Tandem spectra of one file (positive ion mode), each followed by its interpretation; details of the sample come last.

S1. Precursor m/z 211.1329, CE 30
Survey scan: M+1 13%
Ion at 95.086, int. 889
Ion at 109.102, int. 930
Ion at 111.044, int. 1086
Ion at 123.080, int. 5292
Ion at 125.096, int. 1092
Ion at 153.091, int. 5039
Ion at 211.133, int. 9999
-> Composition C12H19O3+; not identified further. RT = 24.1 min.
Annotated peaks: m/z 95.086 C7H11+ | m/z 109.102 C8H13+ | m/z 111.044 C6H7O2+ | m/z 123.080 C8H11O+ | m/z 125.096 C8H13O+ | m/z 153.091 C9H13O2+ | m/z 211.133 C12H19O3+ (precursor)

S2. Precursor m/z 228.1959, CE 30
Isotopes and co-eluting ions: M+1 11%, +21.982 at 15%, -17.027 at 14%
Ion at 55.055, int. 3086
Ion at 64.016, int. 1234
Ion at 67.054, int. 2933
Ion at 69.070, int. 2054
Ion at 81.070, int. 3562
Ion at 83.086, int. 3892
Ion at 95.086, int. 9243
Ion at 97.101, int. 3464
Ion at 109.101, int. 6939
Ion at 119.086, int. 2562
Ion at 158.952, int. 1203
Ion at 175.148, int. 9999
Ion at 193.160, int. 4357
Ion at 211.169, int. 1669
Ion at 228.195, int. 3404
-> Composition C13H26NO2+; not identified further. RT = 24.1 min.
Annotated peaks: m/z 55.055 C4H7+ | m/z 67.054 C5H7+ | m/z 69.070 C5H9+ | m/z 81.070 C6H9+ | m/z 83.086 C6H11+ | m/z 95.086 C7H11+ | m/z 97.101 C7H13+ | m/z 109.101 C8H13+ | m/z 119.086 C9H11+ | m/z 175.148 C13H19+ | m/z 193.160 C13H21O+ | m/z 211.169 C13H23O2+ | m/z 228.195 C13H26NO2+ (precursor)

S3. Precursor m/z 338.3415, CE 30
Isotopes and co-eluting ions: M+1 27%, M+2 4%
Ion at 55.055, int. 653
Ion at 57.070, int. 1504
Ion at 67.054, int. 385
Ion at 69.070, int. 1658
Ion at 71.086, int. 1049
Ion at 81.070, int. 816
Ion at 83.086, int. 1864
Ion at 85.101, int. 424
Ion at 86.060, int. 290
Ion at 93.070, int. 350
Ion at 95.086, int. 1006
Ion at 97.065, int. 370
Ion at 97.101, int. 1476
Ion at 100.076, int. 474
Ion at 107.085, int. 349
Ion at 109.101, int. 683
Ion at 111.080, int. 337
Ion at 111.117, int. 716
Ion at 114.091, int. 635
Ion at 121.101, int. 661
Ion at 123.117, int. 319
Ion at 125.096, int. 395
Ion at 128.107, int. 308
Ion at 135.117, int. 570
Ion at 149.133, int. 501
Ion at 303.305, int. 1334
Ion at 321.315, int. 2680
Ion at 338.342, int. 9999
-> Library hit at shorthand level: FA 22:1 amide | C22H43NO | [M+H]+. The chain is known only by its carbons and double bonds. Compound class: fatty acid amide. RT = 23.9 min.
Annotated peaks: m/z 55.055 C4H7+ | m/z 57.070 C4H9+ | m/z 67.054 C5H7+ | m/z 69.070 C5H9+ | m/z 71.086 C5H11+ | m/z 81.070 C6H9+ | m/z 83.086 C6H11+ | m/z 85.101 C6H13+ | m/z 86.060 C4H8NO+ | m/z 93.070 C7H9+ | m/z 95.086 C7H11+ | m/z 97.065 C6H9O+ | m/z 97.101 C7H13+ | m/z 100.076 C5H10NO+ | m/z 107.085 C8H11+ | m/z 109.101 C8H13+ | m/z 111.080 C7H11O+ | m/z 111.117 C8H15+ | m/z 114.091 C6H12NO+ | m/z 121.101 C9H13+ | m/z 123.117 C9H15+ | m/z 125.096 C8H13O+ | m/z 128.107 C7H14NO+ | m/z 135.117 C10H15+ | m/z 149.133 C11H17+ | m/z 303.305 C22H39+ | m/z 321.315 C22H41O+ | m/z 338.342 C22H44NO+ (precursor)

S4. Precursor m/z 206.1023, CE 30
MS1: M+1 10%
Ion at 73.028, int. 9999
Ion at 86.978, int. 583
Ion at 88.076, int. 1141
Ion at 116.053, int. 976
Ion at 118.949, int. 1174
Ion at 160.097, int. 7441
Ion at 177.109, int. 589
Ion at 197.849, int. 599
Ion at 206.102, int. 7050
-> Ion C8H16NO5+, likely [M+H]+ of C8H15NO5; structure open. Likely class: Carboxylic acids and derivatives. RT = 23.9 min.
Possible structures for C8H15NO5 [M+H]+ (probability): 12% O=COCCN(CCO)CCOC=O (in silico) | 88% something else
Annotated peaks: m/z 73.028 C3H5O2+ | m/z 88.076 C4H10NO+ | m/z 160.097 C7H14NO3+ | m/z 206.102 C8H16NO5+ (precursor)

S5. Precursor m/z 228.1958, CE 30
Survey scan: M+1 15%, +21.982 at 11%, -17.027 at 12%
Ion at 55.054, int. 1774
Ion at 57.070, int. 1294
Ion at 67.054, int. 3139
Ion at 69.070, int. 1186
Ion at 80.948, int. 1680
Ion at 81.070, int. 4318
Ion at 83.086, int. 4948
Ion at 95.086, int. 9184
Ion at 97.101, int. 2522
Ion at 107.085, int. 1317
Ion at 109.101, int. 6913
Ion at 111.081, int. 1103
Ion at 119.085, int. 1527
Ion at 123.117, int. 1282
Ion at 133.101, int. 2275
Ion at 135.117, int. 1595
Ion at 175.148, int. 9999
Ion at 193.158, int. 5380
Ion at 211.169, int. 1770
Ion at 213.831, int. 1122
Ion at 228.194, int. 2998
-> Composition C13H26NO2+; not identified further. Likely class: Fatty Acyls. RT = 23.9 min.
Annotated peaks: m/z 55.054 C4H7+ | m/z 57.070 C4H9+ | m/z 67.054 C5H7+ | m/z 69.070 C5H9+ | m/z 81.070 C6H9+ | m/z 83.086 C6H11+ | m/z 95.086 C7H11+ | m/z 97.101 C7H13+ | m/z 107.085 C8H11+ | m/z 109.101 C8H13+ | m/z 111.081 C7H11O+ | m/z 119.085 C9H11+ | m/z 123.117 C9H15+ | m/z 133.101 C10H13+ | m/z 135.117 C10H15+ | m/z 175.148 C13H19+ | m/z 193.158 C13H21O+ | m/z 211.169 C13H23O2+ | m/z 228.194 C13H26NO2+ (precursor)

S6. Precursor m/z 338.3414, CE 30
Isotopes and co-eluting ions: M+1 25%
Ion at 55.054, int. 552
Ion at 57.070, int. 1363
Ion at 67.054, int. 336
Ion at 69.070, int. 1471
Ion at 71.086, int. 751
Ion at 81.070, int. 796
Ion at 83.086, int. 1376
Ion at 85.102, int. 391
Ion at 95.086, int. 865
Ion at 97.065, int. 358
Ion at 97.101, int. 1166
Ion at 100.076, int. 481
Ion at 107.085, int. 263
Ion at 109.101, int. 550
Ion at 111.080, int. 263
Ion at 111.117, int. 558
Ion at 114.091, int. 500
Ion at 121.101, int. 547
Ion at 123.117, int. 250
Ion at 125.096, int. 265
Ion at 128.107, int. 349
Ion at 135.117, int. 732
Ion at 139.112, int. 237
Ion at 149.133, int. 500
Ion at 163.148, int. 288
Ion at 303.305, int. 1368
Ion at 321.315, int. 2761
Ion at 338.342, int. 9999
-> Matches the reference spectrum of FA 22:1 amide: C22H43NO, ion [M+H]+. (fatty acid amide). RT = 23.9 min.
Annotated peaks: m/z 55.054 C4H7+ | m/z 57.070 C4H9+ | m/z 67.054 C5H7+ | m/z 69.070 C5H9+ | m/z 71.086 C5H11+ | m/z 81.070 C6H9+ | m/z 83.086 C6H11+ | m/z 85.102 C6H13+ | m/z 95.086 C7H11+ | m/z 97.065 C6H9O+ | m/z 97.101 C7H13+ | m/z 100.076 C5H10NO+ | m/z 107.085 C8H11+ | m/z 109.101 C8H13+ | m/z 111.080 C7H11O+ | m/z 111.117 C8H15+ | m/z 114.091 C6H12NO+ | m/z 121.101 C9H13+ | m/z 123.117 C9H15+ | m/z 125.096 C8H13O+ | m/z 128.107 C7H14NO+ | m/z 135.117 C10H15+ | m/z 139.112 C9H15O+ | m/z 149.133 C11H17+ | m/z 163.148 C12H19+ | m/z 303.305 C22H39+ | m/z 321.315 C22H41O+ | m/z 338.342 C22H44NO+ (precursor)

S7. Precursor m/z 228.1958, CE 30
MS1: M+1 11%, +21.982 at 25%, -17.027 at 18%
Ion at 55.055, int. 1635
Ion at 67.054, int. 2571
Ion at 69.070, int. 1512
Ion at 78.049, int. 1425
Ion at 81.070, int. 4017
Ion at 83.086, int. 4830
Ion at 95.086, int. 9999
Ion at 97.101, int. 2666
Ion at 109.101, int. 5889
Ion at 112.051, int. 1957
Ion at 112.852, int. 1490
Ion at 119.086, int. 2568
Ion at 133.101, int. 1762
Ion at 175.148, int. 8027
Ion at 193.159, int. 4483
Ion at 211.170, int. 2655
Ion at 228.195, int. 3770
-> Composition C13H26NO2+; not identified further. RT = 24.2 min.
Annotated peaks: m/z 55.055 C4H7+ | m/z 67.054 C5H7+ | m/z 69.070 C5H9+ | m/z 81.070 C6H9+ | m/z 83.086 C6H11+ | m/z 95.086 C7H11+ | m/z 97.101 C7H13+ | m/z 109.101 C8H13+ | m/z 119.086 C9H11+ | m/z 133.101 C10H13+ | m/z 175.148 C13H19+ | m/z 193.159 C13H21O+ | m/z 211.170 C13H23O2+ | m/z 228.195 C13H26NO2+ (precursor)

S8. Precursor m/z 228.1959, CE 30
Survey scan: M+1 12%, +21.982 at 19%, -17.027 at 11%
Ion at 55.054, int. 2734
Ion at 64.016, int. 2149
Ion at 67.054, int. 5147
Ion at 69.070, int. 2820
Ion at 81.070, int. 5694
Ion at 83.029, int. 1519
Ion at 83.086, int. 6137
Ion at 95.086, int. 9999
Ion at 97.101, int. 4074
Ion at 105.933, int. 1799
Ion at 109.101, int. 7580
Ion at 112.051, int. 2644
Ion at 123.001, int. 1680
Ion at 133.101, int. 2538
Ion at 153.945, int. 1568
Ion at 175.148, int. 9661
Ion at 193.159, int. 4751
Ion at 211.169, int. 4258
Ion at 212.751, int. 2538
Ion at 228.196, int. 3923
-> Composition C13H26NO2+; not identified further. RT = 24.1 min.
Annotated peaks: m/z 55.054 C4H7+ | m/z 67.054 C5H7+ | m/z 69.070 C5H9+ | m/z 81.070 C6H9+ | m/z 83.086 C6H11+ | m/z 95.086 C7H11+ | m/z 97.101 C7H13+ | m/z 109.101 C8H13+ | m/z 133.101 C10H13+ | m/z 175.148 C13H19+ | m/z 193.159 C13H21O+ | m/z 211.169 C13H23O2+ | m/z 228.196 C13H26NO2+ (precursor)

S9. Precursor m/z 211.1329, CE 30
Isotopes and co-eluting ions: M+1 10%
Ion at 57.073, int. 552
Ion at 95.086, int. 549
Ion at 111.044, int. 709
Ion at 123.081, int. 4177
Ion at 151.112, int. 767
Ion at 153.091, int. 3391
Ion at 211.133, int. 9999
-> Composition C12H19O3+; not identified further. RT = 24.2 min.
Annotated peaks: m/z 95.086 C7H11+ | m/z 111.044 C6H7O2+ | m/z 123.081 C8H11O+ | m/z 151.112 C10H15O+ | m/z 153.091 C9H13O2+ | m/z 211.133 C12H19O3+ (precursor)

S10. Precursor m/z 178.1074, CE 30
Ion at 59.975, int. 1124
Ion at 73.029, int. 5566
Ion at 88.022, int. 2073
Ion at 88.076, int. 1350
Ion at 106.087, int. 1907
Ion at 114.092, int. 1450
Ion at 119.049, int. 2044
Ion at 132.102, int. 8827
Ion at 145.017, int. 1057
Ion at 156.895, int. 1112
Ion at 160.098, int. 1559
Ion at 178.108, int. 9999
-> Composition C7H16NO4+; not identified further. Likely class: Carboxylic acids and derivatives. RT = 24.0 min.
Possible structures for C7H15NO4 [M+H]+ (probability): 31% 2-[bis(2-hydroxyethyl)amino]ethyl formate, O=COCCN(CCO)CCO | 69% something else
Annotated peaks: m/z 73.029 C3H5O2+ | m/z 88.076 C4H10NO+ | m/z 106.087 C4H12NO2+ | m/z 114.092 C6H12NO+ | m/z 132.102 C6H14NO2+ | m/z 160.098 C7H14NO3+ | m/z 178.108 C7H16NO4+ (precursor)

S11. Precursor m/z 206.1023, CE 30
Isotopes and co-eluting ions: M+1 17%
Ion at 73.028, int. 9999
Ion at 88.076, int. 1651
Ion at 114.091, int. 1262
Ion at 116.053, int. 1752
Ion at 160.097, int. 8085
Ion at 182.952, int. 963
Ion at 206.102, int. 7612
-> Ion C8H16NO5+, likely [M+H]+ of C8H15NO5; structure open. Likely class: Carboxylic acids and derivatives. RT = 24.1 min.
Possible structures for C8H15NO5 [M+H]+ (probability): 12% O=COCCN(CCO)CCOC=O (in silico) | 88% something else
Annotated peaks: m/z 73.028 C3H5O2+ | m/z 88.076 C4H10NO+ | m/z 114.091 C6H12NO+ | m/z 160.097 C7H14NO3+ | m/z 206.102 C8H16NO5+ (precursor)

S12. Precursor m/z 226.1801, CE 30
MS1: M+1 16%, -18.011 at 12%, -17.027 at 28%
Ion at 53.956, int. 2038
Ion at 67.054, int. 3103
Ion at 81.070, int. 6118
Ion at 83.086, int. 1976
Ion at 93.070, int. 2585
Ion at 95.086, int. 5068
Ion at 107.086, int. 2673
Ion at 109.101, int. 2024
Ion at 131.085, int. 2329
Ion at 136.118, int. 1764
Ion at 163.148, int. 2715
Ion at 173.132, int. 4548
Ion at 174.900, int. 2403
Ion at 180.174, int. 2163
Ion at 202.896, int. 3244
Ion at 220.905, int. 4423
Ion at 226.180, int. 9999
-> Composition C13H24NO2+; not identified further. RT = 23.9 min.
Annotated peaks: m/z 67.054 C5H7+ | m/z 81.070 C6H9+ | m/z 83.086 C6H11+ | m/z 93.070 C7H9+ | m/z 95.086 C7H11+ | m/z 107.086 C8H11+ | m/z 109.101 C8H13+ | m/z 131.085 C10H11+ | m/z 163.148 C12H19+ | m/z 173.132 C13H17+ | m/z 180.174 C12H22N+ | m/z 226.180 C13H24NO2+ (precursor)

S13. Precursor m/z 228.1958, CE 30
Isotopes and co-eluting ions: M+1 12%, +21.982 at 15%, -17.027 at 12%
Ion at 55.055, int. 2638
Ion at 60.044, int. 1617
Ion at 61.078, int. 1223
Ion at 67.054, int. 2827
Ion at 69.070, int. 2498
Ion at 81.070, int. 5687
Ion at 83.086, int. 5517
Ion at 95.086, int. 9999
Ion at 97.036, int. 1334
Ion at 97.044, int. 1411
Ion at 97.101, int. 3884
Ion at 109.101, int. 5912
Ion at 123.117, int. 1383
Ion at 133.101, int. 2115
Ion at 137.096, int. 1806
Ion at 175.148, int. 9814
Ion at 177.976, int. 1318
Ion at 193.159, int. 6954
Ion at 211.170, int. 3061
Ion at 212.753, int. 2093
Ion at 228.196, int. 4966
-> Composition C13H26NO2+; not identified further. Likely class: Fatty Acyls. RT = 24.0 min.
Annotated peaks: m/z 55.055 C4H7+ | m/z 60.044 C2H6NO+ | m/z 67.054 C5H7+ | m/z 69.070 C5H9+ | m/z 81.070 C6H9+ | m/z 83.086 C6H11+ | m/z 95.086 C7H11+ | m/z 97.101 C7H13+ | m/z 109.101 C8H13+ | m/z 123.117 C9H15+ | m/z 133.101 C10H13+ | m/z 175.148 C13H19+ | m/z 193.159 C13H21O+ | m/z 211.170 C13H23O2+ | m/z 228.196 C13H26NO2+ (precursor)

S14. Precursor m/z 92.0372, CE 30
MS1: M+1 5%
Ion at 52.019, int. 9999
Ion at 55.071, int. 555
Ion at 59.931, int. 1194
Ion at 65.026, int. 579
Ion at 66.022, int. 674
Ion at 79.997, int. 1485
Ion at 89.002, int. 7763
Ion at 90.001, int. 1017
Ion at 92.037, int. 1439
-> Unassigned. RT = 24.2 min

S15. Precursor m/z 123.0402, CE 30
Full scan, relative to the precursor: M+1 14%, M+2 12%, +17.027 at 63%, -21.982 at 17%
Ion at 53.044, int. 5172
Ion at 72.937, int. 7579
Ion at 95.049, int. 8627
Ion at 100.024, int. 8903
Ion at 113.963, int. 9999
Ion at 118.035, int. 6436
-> No annotation. RT = 24.2 min

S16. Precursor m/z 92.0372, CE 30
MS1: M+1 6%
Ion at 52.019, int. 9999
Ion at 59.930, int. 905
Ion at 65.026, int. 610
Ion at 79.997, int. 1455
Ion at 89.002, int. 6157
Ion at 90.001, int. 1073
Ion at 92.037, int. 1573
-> Unassigned. RT = 24.0 min

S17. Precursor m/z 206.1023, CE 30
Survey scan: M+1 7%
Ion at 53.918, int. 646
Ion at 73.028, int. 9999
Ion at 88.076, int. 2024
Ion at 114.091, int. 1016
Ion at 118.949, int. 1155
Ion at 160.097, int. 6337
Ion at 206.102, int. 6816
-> Ion C8H16NO5+, likely [M+H]+ of C8H15NO5; structure open. Likely class: Carboxylic acids and derivatives. RT = 24.1 min.
Possible structures for C8H15NO5 [M+H]+ (probability): 12% O=COCCN(CCO)CCOC=O (in silico) | 88% something else
Annotated peaks: m/z 73.028 C3H5O2+ | m/z 88.076 C4H10NO+ | m/z 114.091 C6H12NO+ | m/z 160.097 C7H14NO3+ | m/z 206.102 C8H16NO5+ (precursor)

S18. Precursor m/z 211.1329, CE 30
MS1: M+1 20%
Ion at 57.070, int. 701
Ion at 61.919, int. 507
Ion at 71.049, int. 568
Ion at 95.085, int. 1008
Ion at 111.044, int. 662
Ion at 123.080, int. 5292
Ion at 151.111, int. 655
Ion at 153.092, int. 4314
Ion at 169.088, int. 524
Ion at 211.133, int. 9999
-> Ion C12H19O3+, likely [M+H]+ of C12H18O3; structure open. RT = 24.0 min.
Annotated peaks: m/z 57.070 C4H9+ | m/z 71.049 C4H7O+ | m/z 95.085 C7H11+ | m/z 111.044 C6H7O2+ | m/z 123.080 C8H11O+ | m/z 151.111 C10H15O+ | m/z 153.092 C9H13O2+ | m/z 211.133 C12H19O3+ (precursor)

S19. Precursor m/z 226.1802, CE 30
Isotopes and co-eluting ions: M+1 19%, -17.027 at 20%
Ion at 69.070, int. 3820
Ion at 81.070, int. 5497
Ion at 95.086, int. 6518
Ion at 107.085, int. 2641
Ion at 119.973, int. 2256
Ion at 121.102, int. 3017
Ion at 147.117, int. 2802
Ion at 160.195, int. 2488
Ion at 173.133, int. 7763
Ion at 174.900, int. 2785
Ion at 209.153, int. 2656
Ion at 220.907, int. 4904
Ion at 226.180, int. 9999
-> Composition C13H24NO2+; not identified further. RT = 24.0 min.
Annotated peaks: m/z 69.070 C5H9+ | m/z 81.070 C6H9+ | m/z 95.086 C7H11+ | m/z 107.085 C8H11+ | m/z 121.102 C9H13+ | m/z 147.117 C11H15+ | m/z 173.133 C13H17+ | m/z 209.153 C13H21O2+ | m/z 226.180 C13H24NO2+ (precursor)

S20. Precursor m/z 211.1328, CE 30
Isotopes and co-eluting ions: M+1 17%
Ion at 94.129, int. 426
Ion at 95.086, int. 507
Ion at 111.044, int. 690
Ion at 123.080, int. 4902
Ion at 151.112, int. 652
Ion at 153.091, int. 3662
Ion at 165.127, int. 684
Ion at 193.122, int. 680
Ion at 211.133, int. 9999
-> Ion C12H19O3+, likely [M+H]+ of C12H18O3; structure open. RT = 23.9 min.
Annotated peaks: m/z 95.086 C7H11+ | m/z 111.044 C6H7O2+ | m/z 123.080 C8H11O+ | m/z 151.112 C10H15O+ | m/z 153.091 C9H13O2+ | m/z 165.127 C11H17O+ | m/z 193.122 C12H17O2+ | m/z 211.133 C12H19O3+ (precursor)

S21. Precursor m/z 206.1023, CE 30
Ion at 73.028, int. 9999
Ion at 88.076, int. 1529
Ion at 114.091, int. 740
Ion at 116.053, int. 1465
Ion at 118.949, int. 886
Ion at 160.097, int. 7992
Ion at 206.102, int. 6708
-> Ion C8H16NO5+, likely [M+H]+ of C8H15NO5; structure open. Likely class: Carboxylic acids and derivatives. RT = 24.0 min.
Possible structures for C8H15NO5 [M+H]+ (probability): 12% O=COCCN(CCO)CCOC=O (in silico) | 88% something else
Annotated peaks: m/z 73.028 C3H5O2+ | m/z 88.076 C4H10NO+ | m/z 114.091 C6H12NO+ | m/z 160.097 C7H14NO3+ | m/z 206.102 C8H16NO5+ (precursor)

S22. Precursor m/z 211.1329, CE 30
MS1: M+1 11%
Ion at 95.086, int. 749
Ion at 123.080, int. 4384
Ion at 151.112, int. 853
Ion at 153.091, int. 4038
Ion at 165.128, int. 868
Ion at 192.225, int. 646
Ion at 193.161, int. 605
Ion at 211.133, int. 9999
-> Ion C12H19O3+, likely [M+H]+ of C12H18O3; structure open. RT = 24.1 min.
Annotated peaks: m/z 95.086 C7H11+ | m/z 123.080 C8H11O+ | m/z 151.112 C10H15O+ | m/z 153.091 C9H13O2+ | m/z 165.128 C11H17O+ | m/z 211.133 C12H19O3+ (precursor)

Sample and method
Instrument: Thermo Q Exactive Orbitrap
Run type: pooled QC
This injection: chromatography: Reversed phase; Thermo Hypersil GOLD aQ (100 x 2.1mm,1.9um); material: Feces
Dataset: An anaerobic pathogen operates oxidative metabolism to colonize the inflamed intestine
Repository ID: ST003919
